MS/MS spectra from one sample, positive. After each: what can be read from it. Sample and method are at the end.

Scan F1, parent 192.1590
55.0544 1
58.0652 1
59.0492 5 C3H7O+ (C6H15NO2 lost)
60.0444 1
62.0601 2
69.0697 1
70.0649 1
73.0282 2
81.0696 2
85.0281 1
86.0597 1
95.0489 1
96.0803 1
98.0961 20 C6H12N+ (C3H10O3 lost)
105.0694 1
105.9626 1
107.9595 17
110.0123 2
114.0910 2
116.1066 9 C6H14NO+ (C3H8O2 lost)
118.0858 1
119.0173 3
128.0228 3
133.0643 1
134.0594 1
134.1169 1
137.0281 1
138.1273 2
151.9492 4
156.1378 18 C9H18NO+ (2 H2O lost)
161.0592 5
169.9597 5
174.0544 5
174.1483 71 C9H20NO2+ (H2O lost)
175.1518 4
192.1589 100 C9H22NO3+ (precursor)
Annotation: Ion C9H22NO3+, likely [M+H]+ of C9H21NO3; structure open. Retention time: 0.3 min.
Structure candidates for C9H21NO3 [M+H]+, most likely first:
  Triisopropanolamine, CC(O)CN(CC(C)O)CC(C)O, p=0.42
  1-[2-hydroxypropan-2-yl(1-hydroxypropyl)amino]propan-1-ol, CCC(O)N(C(O)CC)C(C)(C)O, p=0.05
  something else, p=0.53

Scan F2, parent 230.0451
67.0541 4
69.0334 3
70.0650 15 C4H8N+ (C3H5NaO4S lost)
73.0282 7 C3H5O2+ (C4H8NNaO2S lost)
74.0599 3
83.0488 3
85.0281 5 C4H5O2+ (C3H8NNaO2S lost)
87.0439 2
109.1009 7
111.0438 6 C6H7O2+ (CH6NNaO2S lost)
113.9635 4 C3NO2S+ (C4H13NaO2 lost)
114.0659 7
116.0704 6 C5H10NO2+ (C2H3NaO2S lost)
118.0857 2
122.0572 3
126.0546 5 C6H8NO2+ (CH5NaO2S lost)
130.0858 3
131.9739 3
139.0237 14
142.0857 3
144.0761 4
151.0723 3
153.0544 2
158.0243 3
166.0470 100 C6H9NNaO3+ (CH4OS lost)
167.0507 4
180.0766 2
184.0621 2
184.1089 2
188.0350 4 C5H11NNaO3S+ (C2H2O lost)
189.0344 6
196.0597 2
198.0875 4
212.0358 2
212.1022 3
230.0452 74 C7H13NNaO4S+ (precursor)
Annotation: Ion C7H13NNaO4S+, likely [M+Na]+ of C7H13NO4S; structure open. Likely class: Carboxylic acids and derivatives. Retention time: 0.3 min.
Structure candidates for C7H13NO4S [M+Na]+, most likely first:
  N-Acetylmethionine sulfoxide, CC(=O)NC(CCS(C)=O)C(=O)O, p=0.29
  something else, p=0.71

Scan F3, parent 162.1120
56.0496 1 C3H6N+ (C4H10O3 lost)
58.0651 1 C3H8N+ (C4H8O3 lost)
60.0445 1 C2H6NO+ (C5H10O2 lost)
60.0809 16 C3H10N+ (C4H6O3 lost)
69.0334 1 C4H5O+ (C3H11NO2 lost)
70.0650 4 C4H8N+ (C3H8O3 lost)
72.0442 1 C3H6NO+ (C4H10O2 lost)
73.0283 2 C3H5O2+ (C4H11NO lost)
74.0599 2 C3H8NO+ (C4H8O2 lost)
84.0442 7 C4H6NO+ (C3H10O2 lost)
85.0282 6 C4H5O2+ (C3H11NO lost)
90.0548 2 C3H8NO2+ (C4H8O lost)
91.0538 1 C7H7+ (H9NO3 lost)
98.0599 2 C5H8NO+ (C2H8O2 lost)
98.9750 1
101.0069 1
102.0547 6 C4H8NO2+ (C3H8O lost)
102.0911 5 C5H12NO+ (C2H4O2 lost)
103.0387 20 C4H7O3+ (C3H9N lost)
105.0695 2
107.0853 1
110.0122 2
116.0703 6 C5H10NO2+ (C2H6O lost)
117.0692 2
119.0173 3
120.0653 2 C4H10NO3+ (C3H6 lost)
120.0803 2
126.0546 2
128.0227 1
130.0496 3
135.0802 1
139.0176 1
144.0652 10
145.0642 1
158.0122 1
162.1120 100 C7H16NO3+ (precursor)
Annotation: The ion is C7H16NO3+. Retention time: 0.3 min.

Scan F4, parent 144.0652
55.0181 4 C3H3O+ (C3H7NO2 lost)
55.0544 4
56.0497 25 C3H6N+ (C3H4O3 lost)
57.0336 3
58.0653 6 C3H8N+ (C3H2O3 lost)
60.0445 6 C2H6NO+ (C4H4O2 lost)
62.9291 6
68.0494 4
69.0335 4 C4H5O+ (C2H5NO2 lost)
70.0650 9 C4H8N+ (C2H2O3 lost)
71.0490 6 C4H7O+ (C2H3NO2 lost)
72.0443 5 C3H6NO+ (C3H4O2 lost)
72.0807 5 C4H10N+ (C2O3 lost)
74.0599 3
84.0442 10 C4H6NO+ (C2H4O2 lost)
84.0806 10
84.9594 6
85.0282 24 C4H5O2+ (C2H5NO lost)
86.0598 10 C4H8NO+ (C2H2O2 lost)
86.0961 5
97.0284 4
98.0598 100 C5H8NO+ (CH2O2 lost)
98.0963 6
99.0439 16 C5H7O2+ (CH3NO lost)
99.0630 4
100.0392 4
100.1118 7
102.0547 42 C4H8NO2+ (C2H2O lost)
117.0695 4
121.9658 40
122.0190 7
126.0546 20 C6H8NO2+ (H2O lost)
126.0912 5
127.0387 7 C6H7O3+ (NH3 lost)
139.0181 5
144.0652 80 C6H10NO3+ (precursor)
Annotation: The ion is C6H10NO3+. Possibly formed in the source. Retention time: 0.3 min.

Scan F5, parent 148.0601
56.0497 3
60.0446 3
69.0335 5 C4H5O+ (CH5NO3 lost)
74.0599 3
79.0542 3
81.0698 3
84.0442 100 C4H6NO+ (CH2O2 + H2O lost)
84.0807 12
85.0282 5 C4H5O2+ (CH5NO2 lost)
85.0475 5
85.0647 3
86.0598 4
88.0390 8 C3H6NO2+ (C2H4O2 lost)
88.0754 3
91.0540 11
93.0696 9
102.0548 38 C4H8NO2+ (CH2O2 lost)
103.0536 8
105.0332 4
105.0699 5
106.0498 3
107.0489 4
115.0501 7
119.0489 4
119.0850 5
120.0439 4
120.0806 5
121.0281 6
121.0647 11
121.1010 4
126.0547 5
130.0496 41 C5H8NO3+ (H2O lost)
130.0861 8
130.0972 4
131.0502 4
148.0603 9 C5H10NO4+ (precursor)
Annotation: C5H9NO4, seen as [M+H]+; assigned to glutamic acid, NC(CCC(=O)O)C(=O)O. Likely class: Carboxylic acids and derivatives. Retention time: 0.3 min.
Structure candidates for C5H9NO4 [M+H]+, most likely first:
  glutamic acid, NC(CCC(=O)O)C(=O)O, p=0.93
  something else, p=0.07

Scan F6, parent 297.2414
55.0544 19 C4H7+
57.0701 24 C4H9+
67.0542 59 C5H7+
69.0698 40 C5H9+
71.0854 75 C5H11+
79.0540 17 C6H7+
81.0697 90 C6H9+
83.0853 30 C6H11+
93.0698 22 C7H9+
95.0853 82 C7H11+
97.1009 36 C7H13+
99.0802 72 C6H11O+ (C12H22O2 lost)
107.0853 40 C8H11+ (C10H22O3 lost)
109.1008 53 C8H13+ (C10H20O3 lost)
121.1009 40
122.0710 37
123.0553 21
123.1166 33 C9H15+ (C9H18O3 lost)
125.0958 26 C8H13O+ (C10H20O2 lost)
135.1165 34 C10H15+ (C8H18O3 lost)
136.0616 49
136.0753 78
137.1324 16 C10H17+ (C8H16O3 lost)
147.1163 33 C11H15+ (C7H18O3 lost)
149.1318 17 C11H17+ (C7H16O3 lost)
153.1269 21 C10H17O+ (C8H16O2 lost)
163.1477 19 C12H19+ (C6H14O3 lost)
166.0719 17
183.1376 20 C11H19O2+ (C7H14O lost)
187.0074 35
189.1119 15
196.9918 21
224.0028 27
243.2098 17 C18H27+ (3 H2O lost)
261.2209 31 C18H29O+ (2 H2O lost)
279.2313 100 C18H31O2+ (H2O lost)
Annotation: The ion is C18H33O3+. Retention time: 0.4 min.

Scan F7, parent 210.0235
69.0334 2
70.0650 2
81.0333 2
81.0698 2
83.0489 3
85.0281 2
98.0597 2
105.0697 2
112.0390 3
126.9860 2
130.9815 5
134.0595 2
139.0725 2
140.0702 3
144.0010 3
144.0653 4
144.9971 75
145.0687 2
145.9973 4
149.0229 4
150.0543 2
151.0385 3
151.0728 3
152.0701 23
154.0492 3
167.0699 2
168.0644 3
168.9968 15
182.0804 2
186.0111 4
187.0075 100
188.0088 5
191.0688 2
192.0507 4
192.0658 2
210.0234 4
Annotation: Unknown. Retention time: 0.4 min.

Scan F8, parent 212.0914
57.0700 100 C4H9+ (C6H5NO4 lost)
70.0650 24 C4H8N+ (C6H6O4 lost)
81.0333 4
81.0696 5 C6H9+ (C4H5NO4 lost)
83.0488 3
85.0646 15 C5H9O+ (C5H5NO3 lost)
93.0696 4
95.0489 4 C6H7O+ (C4H7NO3 lost)
111.0438 4 C6H7O2+ (C4H7NO2 lost)
112.0391 5 C5H6NO2+ (C5H8O2 lost)
119.0726 4
123.0793 3
125.0596 5 C7H9O2+ (C3H5NO2 lost)
125.0707 10
128.0338 13 C5H6NO3+ (C5H8O lost)
132.0566 6
134.0596 11 C8H8NO+ (C2H6O3 lost)
139.0725 5
140.0338 6 C6H6NO3+ (C4H8O lost)
140.0700 7 C7H10NO2+ (C3H4O2 lost)
146.9934 10
148.9732 4
151.0726 18
152.0701 97 C8H10NO2+ (C2H4O2 lost)
153.0558 6
153.0750 10
156.0650 6 C7H10NO3+ (C3H4O lost)
165.0654 26
170.0806 37 C8H12NO3+ (C2H2O lost)
176.0699 4 C10H10NO2+ (2 H2O lost)
184.1326 3
189.0040 13
189.9758 4
194.0791 19
195.0765 42
212.0893 8 C10H14NO4+ (precursor)
Annotation: The ion is C10H14NO4+. Retention time: 0.4 min.

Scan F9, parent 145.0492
53.0388 3
55.0179 3
55.0544 2
56.0496 10
57.0336 3
62.0601 4
62.9291 3
69.0335 3
70.0650 3
71.0490 28 C4H7O+ (C2H2O3 lost)
74.0599 1
81.0333 8 C5H5O+ (CH2O2 + H2O lost)
84.0443 3
84.0806 2
85.0281 7 C4H5O2+ (C2H4O2 lost)
86.0598 14
86.0962 3
98.0598 16
99.0438 100 C5H7O2+ (CH2O2 lost)
100.0471 5
100.0755 2
100.1119 5
102.0547 13
103.0580 2
103.9551 2
104.0703 2
113.0291 6
117.0695 4
118.0648 6
121.9658 25
122.0189 8
126.0368 8
126.0546 4
127.0387 28 C6H7O3+ (H2O lost)
128.0705 3
145.0500 46 C6H9O4+ (precursor)
Annotation: The ion is C6H9O4+. Retention time: 0.4 min.

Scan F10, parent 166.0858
84.9594 12
102.9700 4
103.0539 2 C8H7+ (CH5NO2 lost)
107.0488 2 C7H7O+ (C2H5NO lost)
120.0804 100 C8H10N+ (CH2O2 lost)
120.9804 2
121.0838 5
131.0488 4 C9H7O+ (H2O + NH3 lost)
138.0546 3
143.9961 1
149.0592 2 C9H9O2+ (NH3 lost)
166.0858 6 C9H12NO2+ (precursor)
Annotation: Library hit: Phenylalanine; C9H11NO2; [M+H]+; C(c1ccccc1)C(N)C(=O)O. Compound class: Organic acids and derivatives / Carboxylic acids and derivatives. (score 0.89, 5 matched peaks). Retention time: 0.4 min.

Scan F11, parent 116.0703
55.0180 4
55.0544 3
56.0496 50 C3H6N+ (C2H4O2 lost)
56.9651 3
57.0336 39 C3H5O+ (C2H5NO lost)
57.0700 46 C4H9+ (CHNO2 lost)
59.0493 32 C3H7O+ (C2H3NO lost)
60.0526 3
61.0285 7 C2H5O2+ (C3H5N lost)
69.0334 7 C4H5O+ (CH5NO lost)
69.0698 19
70.0650 33 C4H8N+ (CH2O2 lost)
71.0490 34 C4H7O+ (CH3NO lost)
71.0853 2
72.0443 4 C3H6NO+ (C2H4O lost)
72.0805 5 C4H10N+ (CO2 lost)
73.0281 3
73.0646 3
74.0599 17 C3H8NO+ (C2H2O lost)
84.0442 100 C4H6NO+ (CH4O lost)
84.0805 5
85.0281 2
85.0474 3
85.0644 2
86.0598 2
87.0438 49 C4H7O2+ (CH3N lost)
87.0676 4
88.0472 7
88.0754 6 C4H10NO+ (CO lost)
93.0363 2
97.0646 4
98.0057 3
98.0598 6 C5H8NO+ (H2O lost)
98.0962 14
99.0438 17 C5H7O2+ (NH3 lost)
116.0703 34 C5H10NO2+ (precursor)
Annotation: The ion is C5H10NO2+. Retention time: 0.5 min.

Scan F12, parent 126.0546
53.0388 2 C4H5+ (C2H3NO2 lost)
55.0180 1 C3H3O+ (C3H5NO lost)
55.0544 3 C4H7+ (C2HNO2 lost)
56.0496 4 C3H6N+ (C3H2O2 lost)
57.0336 1 C3H5O+ (C3H3NO lost)
67.0542 2 C5H7+ (CHNO2 lost)
69.0334 2 C4H5O+ (C2H3NO lost)
70.0650 2 C4H8N+ (C2O2 lost)
71.0490 3 C4H7O+ (C2HNO lost)
79.0541 2
80.0493 2 C5H6N+ (CH2O2 lost)
81.0333 5 C5H5O+ (CH3NO lost)
81.0697 6
83.0489 2 C5H7O+ (HNCO lost)
83.0601 1
84.0442 5 C4H6NO+ (C2H2O lost)
84.9595 8
85.0282 2 C4H5O2+ (C2H3N lost)
85.0507 5
85.0645 1
95.0601 2
97.0281 2 C5H5O2+ (CH3N lost)
97.0646 1
98.0598 12 C5H8NO+ (CO lost)
99.0438 6 C5H7O2+ (HCN lost)
102.9701 3
107.0601 8
108.0442 3 C6H6NO+ (H2O lost)
108.0679 2
109.0282 8 C6H5O2+ (NH3 lost)
109.0393 2
109.0647 2
110.0234 9 C5H4NO2+ (CH4 lost)
111.0311 2 C5H5NO2+•
120.9806 1
126.0546 100 C6H8NO2+ (precursor)
Annotation: The ion is C6H8NO2+. Retention time: 0.5 min.

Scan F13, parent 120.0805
65.0386 3 C5H5+ (C3H5N lost)
79.0540 1 C6H7+ (C2H3N lost)
91.0540 4 C7H7+ (CH3N lost)
92.0492 10 C6H6N+ (C2H4 lost)
93.0331 1
93.0696 9 C7H9+ (HCN lost)
95.0488 1
103.0539 19 C8H7+ (NH3 lost)
104.0573 1
120.0804 100 C8H10N+ (precursor)
Annotation: The ion is C8H10N+. Possibly formed in the source. Retention time: 0.5 min.

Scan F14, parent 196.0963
69.0698 4 C5H9+ (C5H5NO3 lost)
79.0540 4 C6H7+ (C4H7NO3 lost)
81.0697 24 C6H9+ (C4H5NO3 lost)
89.0594 26 C4H9O2+ (C6H5NO lost)
95.0488 4 C6H7O+ (C4H7NO2 lost)
95.0853 4 C7H11+ (C3H3NO3 lost)
105.0696 6 C8H9+ (C2H5NO3 lost)
109.0645 26 C7H9O+ (C3H5NO2 lost)
111.9842 5
112.0754 6 C6H10NO+ (C4H4O2 lost)
113.9634 8
122.0961 4 C8H12N+ (C2H2O3 lost)
123.0437 26 C7H7O2+ (C3H7NO lost)
130.9815 9
131.9738 4
132.0568 5
132.9579 4
133.0646 13 C9H9O+ (CH5NO2 lost)
133.0855 6
136.0390 6 C7H6NO2+ (C3H8O lost)
137.0594 65 C8H9O2+ (C2H5NO lost)
140.0337 5 C6H6NO3+ (C4H8 lost)
150.0909 21 C9H12NO+ (CH2O2 lost)
150.9684 5
151.0749 15 C9H11O2+ (CH3NO lost)
155.9737 12
161.0589 6 C10H9O2+ (H2O + NH3 lost)
163.0723 4
165.0654 14
165.0874 7
172.9918 13
173.9840 10
178.0484 4
178.0857 31 C10H12NO2+ (H2O lost)
179.0696 16 C10H11O3+ (NH3 lost)
196.0963 100 C10H14NO3+ (precursor)
Annotation: The ion is C10H14NO3+. Retention time: 0.5 min.

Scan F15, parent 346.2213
57.0701 4
62.0601 6 C2H8NO+
67.0542 4 C5H7+
72.0808 8 C4H10N+
81.0697 10 C6H9+
84.0806 8 C5H10N+
85.0647 6 C5H9O+
86.0961 17 C5H12N+
95.0489 6 C6H7O+
95.0851 3
101.0230 4 C4H5O3+
102.0911 100 C5H12NO+
103.0943 2
107.0854 3
109.1011 10 C8H13+
121.1007 4
123.0439 6 C7H7O2+
123.1165 22 C9H15+
128.1068 5 C7H14NO+
141.0545 2
145.0496 10 C6H9O4+
145.1004 3
147.1163 4 C11H15+ (C6H17NO6 lost)
167.0447 5
184.1692 4 C11H22NO+ (C6H10O5 lost)
185.1643 6
189.0757 15 C8H13O5+ (C9H19NO lost)
189.1628 5 C14H21+ (C3H11NO6 lost)
206.1019 12 C8H16NO5+ (C9H16O lost)
246.1330 54 C11H20NO5+ (C6H12O lost)
247.1349 6
283.0598 8
301.0698 5
306.0801 4
329.2096 6
346.2212 92 C17H32NO6+ (precursor)
Annotation: Ion C17H32NO6+, likely [M+H]+ of C17H31NO6; structure open. Retention time: 0.5 min.
Structure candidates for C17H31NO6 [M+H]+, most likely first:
  CC1(C)CC(O)CC(C)(C)N1CCOC(=O)CCC(=O)OCCO (in silico), p=0.16
  COC(=O)CC(OCCN1C(C)(C)CC(O)CC1(C)C)C(=O)OC, p=0.03
  something else, p=0.81

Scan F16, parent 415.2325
58.0653 100 C3H8N+
86.0961 4 C5H12N+
109.1012 4
115.0864 5 C5H11N2O+
119.0853 14
132.0805 12 C9H10N+
149.1194 3
151.8932 3
153.1278 3
171.1489 18 C9H19N2O+
189.1019 7 C11H13N2O+
199.1440 4 C10H19N2O2+
217.0959 7 C12H13N2O2+ (C10H18N2O2 lost)
238.1538 5 C12H20N3O2+ (C10H11NO2 lost)
256.1797 24 C16H22N3+ (C6H9NO4 lost)
302.1463 4
312.1700 57 C18H22N3O2+ (C4H9NO2 lost)
313.1720 5
330.1794 8 C18H24N3O3+ (C4H7NO lost)
358.2127 7
415.2352 16 C22H31N4O4+ (precursor)
Annotation: [M+H]+ of C22H30N4O4. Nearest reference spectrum Tentoxin, CC(C)CC1NC(=O)C(C)N(C)C(=O)CNC(=O)C(=Cc2ccccc2)N(C)C1=O; the fit is partial, so an isomer is as likely. Belongs to Organic acids and derivatives > Carboxylic acids and derivatives. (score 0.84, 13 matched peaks). Retention time: 0.6 min.

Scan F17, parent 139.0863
55.0544 1
56.9649 5
67.0542 2
69.0334 1
69.0698 2
70.0650 2
79.0540 4 C6H7+ (CH4N2O lost)
80.0493 2
80.9449 1
83.0489 4 C5H7O+ (C2H4N2 lost)
93.0696 7
94.0649 3
95.0489 2
95.0599 1
96.0679 5
97.0281 2
97.0507 6
97.0645 6 C6H9O+ (CH2N2 lost)
97.0754 1
98.0598 2
109.0518 4
109.0757 31 C6H9N2+ (CH2O lost)
110.0602 4
111.0438 3
111.0550 2
111.0801 2
112.0391 2
112.0754 3
115.9699 1
116.9656 13
120.0441 3
121.0282 7
121.0757 94 C7H9N2+ (H2O lost)
122.0597 5 C7H8NO+ (NH3 lost)
122.0791 5
139.0863 100 C7H11N2O+ (precursor)
Annotation: The ion is C7H11N2O+. Retention time: 0.6 min.

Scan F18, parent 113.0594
53.0024 2
55.0180 1
56.0496 2
57.0336 4 C3H5O+ (C3H4O lost)
57.0700 2
62.9900 1
65.0385 1
67.0012 1
67.0178 1
67.0542 22 C5H7+ (CH2O2 lost)
68.0494 28
69.0334 56 C4H5O+ (C2H4O lost)
69.0698 5 C5H9+ (CO2 lost)
70.0286 13
70.0650 5
71.0490 16 C4H7O+ (C2H2O lost)
72.0806 1
72.9370 10
79.0540 4
84.0441 2
84.0806 2
85.0282 1
85.0646 6 C5H9O+ (CO lost)
86.0597 3
90.9475 6
94.0286 2
95.0125 2
95.0236 1
95.0488 15 C6H7O+ (H2O lost)
95.0853 3
96.0077 8
96.0440 1
96.0805 8
97.0281 1
108.9579 2
113.0594 100 C6H9O2+ (precursor)
Annotation: The ion is C6H9O2+. Retention time: 0.6 min.
Structure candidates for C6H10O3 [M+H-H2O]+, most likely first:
  (Hydroxyethyl)methacrylate, C=C(C)C(=O)OCCO, p=0.14
  something else, p=0.86

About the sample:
Sample origin: Alternaria
MS platform: Q Exactive
Study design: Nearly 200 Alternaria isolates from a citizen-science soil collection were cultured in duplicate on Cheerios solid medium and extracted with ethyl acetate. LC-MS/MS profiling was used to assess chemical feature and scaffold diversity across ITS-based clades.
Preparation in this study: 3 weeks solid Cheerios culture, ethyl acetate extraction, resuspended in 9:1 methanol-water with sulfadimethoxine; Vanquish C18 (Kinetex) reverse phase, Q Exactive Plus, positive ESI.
Extract: ethyl acetate
Method: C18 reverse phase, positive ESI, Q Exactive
Material: fungal culture extract
Time: 3 weeks
Dataset: Chemical and Genetic Fungal Diversity
Accession: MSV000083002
